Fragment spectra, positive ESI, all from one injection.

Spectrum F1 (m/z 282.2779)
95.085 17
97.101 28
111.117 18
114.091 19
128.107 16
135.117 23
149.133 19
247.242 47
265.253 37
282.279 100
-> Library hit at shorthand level: FA 18:1 amide | C18H35NO | [M+H]+. The chain is known only by its carbons and double bonds. RT = 68.8 min.
Annotated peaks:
282.279: precursor
265.253: C18H33O+
247.242: C18H31+
149.133: C11H17+
135.117: C10H15+
128.107: C7H14NO+
114.091: C6H12NO+
111.117: C8H15+
97.101: C7H13+
95.085: C7H11+

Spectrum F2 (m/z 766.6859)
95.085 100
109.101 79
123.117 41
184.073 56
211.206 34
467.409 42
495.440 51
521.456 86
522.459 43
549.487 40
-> [M+NH4]+ of TG 44:1, C47H88O6 (rule-based lipid annotation). RT = 68.6 min.
Annotated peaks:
549.487: C35H65O4+
521.456: C33H61O4+
495.440: C31H59O4+
467.409: C29H55O4+
211.206: C14H27O+
123.117: C9H15+
109.101: C8H13+
95.085: C7H11+

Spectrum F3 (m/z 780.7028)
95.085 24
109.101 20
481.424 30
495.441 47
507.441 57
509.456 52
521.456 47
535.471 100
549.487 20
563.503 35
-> Level 3: TG 45:1 | C48H90O6 | [M+NH4]+. Sum composition; the individual chains are not resolved. RT = 69.2 min.
Annotated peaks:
563.503: C36H67O4+
549.487: C35H65O4+
535.471: C34H63O4+
521.456: C33H61O4+
509.456: C32H61O4+
507.441: C32H59O4+
495.441: C31H59O4+
481.424: C30H57O4+
109.101: C8H13+
95.085: C7H11+

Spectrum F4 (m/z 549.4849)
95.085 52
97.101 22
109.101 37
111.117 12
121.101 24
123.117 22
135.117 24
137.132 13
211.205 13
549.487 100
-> Composition C35H65O4+; not identified further. Class: Glycerolipids. RT = 69.7 min.
Annotated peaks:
549.487: precursor
211.205: C14H27O+
137.132: C10H17+
135.117: C10H15+
123.117: C9H15+
121.101: C9H13+
111.117: C8H15+
109.101: C8H13+
97.101: C7H13+
95.085: C7H11+

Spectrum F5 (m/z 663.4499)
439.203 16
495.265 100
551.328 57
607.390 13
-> [M+H]+ of Tris(2,4-di-tert-butylphenyl)phosphate (C42H63O4P); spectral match. CC(C)(C)c1ccc(OP(=O)(Oc2ccc(C(C)(C)C)cc2C(C)(C)C)Oc2ccc(C(C)(C)C)cc2C(C)(C)C)c(C(C)(C)C)c1. RT = 69.3 min.
Annotated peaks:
607.390: C38H56O4P+
551.328: C34H48O4P+
495.265: C30H40O4P+
439.203: C26H32O4P+

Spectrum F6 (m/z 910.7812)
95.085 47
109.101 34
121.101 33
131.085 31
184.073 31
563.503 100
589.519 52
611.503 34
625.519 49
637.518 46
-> Lipid: TG 55:6 (C58H100O6, [M+NH4]+). RT = 70.2 min.
Annotated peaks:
637.518: C42H69O4+
625.519: C41H69O4+
611.503: C40H67O4+
589.519: C38H69O4+
563.503: C36H67O4+
131.085: C10H11+
121.101: C9H13+
109.101: C8H13+
95.085: C7H11+

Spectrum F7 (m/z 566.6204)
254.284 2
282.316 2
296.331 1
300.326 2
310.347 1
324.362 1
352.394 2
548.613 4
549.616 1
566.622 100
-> C38H80NO+; most likely C38H79NO as [M+H]+. No structure assigned. RT = 68.8 min.
Annotated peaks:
566.622: precursor
548.613: C38H78N+
352.394: C24H50N+
324.362: C22H46N+
310.347: C21H44N+
300.326: C19H42NO+
296.331: C20H42N+
282.316: C19H40N+
254.284: C17H36N+

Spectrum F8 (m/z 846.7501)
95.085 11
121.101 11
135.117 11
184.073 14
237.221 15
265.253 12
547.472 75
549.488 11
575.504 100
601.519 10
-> Lipid: TG 50:3 (C53H96O6, [M+NH4]+). RT = 69.8 min.
Annotated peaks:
601.519: C39H69O4+
575.504: C37H67O4+
549.488: C35H65O4+
547.472: C35H63O4+
265.253: C18H33O+
237.221: C16H29O+
135.117: C10H15+
121.101: C9H13+
95.085: C7H11+

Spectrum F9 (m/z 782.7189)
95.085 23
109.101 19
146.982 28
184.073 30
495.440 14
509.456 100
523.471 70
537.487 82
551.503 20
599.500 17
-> Lipid: TG 45:0 (C48H92O6, [M+NH4]+). Only the total of carbons and double bonds is known. RT = 70.0 min.
Annotated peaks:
551.503: C35H67O4+
537.487: C34H65O4+
523.471: C33H63O4+
509.456: C32H61O4+
495.440: C31H59O4+
109.101: C8H13+
95.085: C7H11+

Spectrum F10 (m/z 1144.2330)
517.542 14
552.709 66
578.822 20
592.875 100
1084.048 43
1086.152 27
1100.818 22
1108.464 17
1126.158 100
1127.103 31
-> Not annotated. RT = 68.4 min

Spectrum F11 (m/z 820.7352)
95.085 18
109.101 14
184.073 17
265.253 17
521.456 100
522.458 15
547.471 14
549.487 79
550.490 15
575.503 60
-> Lipid: TG 48:2 (C51H94O6, [M+NH4]+). Sum composition; the individual chains are not resolved. RT = 69.6 min.
Annotated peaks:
575.503: C37H67O4+
549.487: C35H65O4+
547.471: C35H63O4+
521.456: C33H61O4+
265.253: C18H33O+
109.101: C8H13+
95.085: C7H11+

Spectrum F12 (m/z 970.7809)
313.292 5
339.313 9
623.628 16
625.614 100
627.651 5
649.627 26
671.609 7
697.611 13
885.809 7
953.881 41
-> Ion formula probably C63H104NO6+. RT = 69.5 min.
Annotated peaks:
697.611: C46H81O4+
649.627: C46H81O+
625.614: C40H81O4+

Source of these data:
Organism or sample type: Homo sapiens
MS platform: LTQ Orbitrap Velos
Study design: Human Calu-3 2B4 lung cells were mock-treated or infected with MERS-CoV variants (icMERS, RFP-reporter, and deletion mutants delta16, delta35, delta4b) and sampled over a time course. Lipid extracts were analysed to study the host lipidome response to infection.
Material: Calu-3 2B4 cells
Time: 7 hours
Treatment: icMERS-CoV infection
Method: lipidomics, positive mode
Title: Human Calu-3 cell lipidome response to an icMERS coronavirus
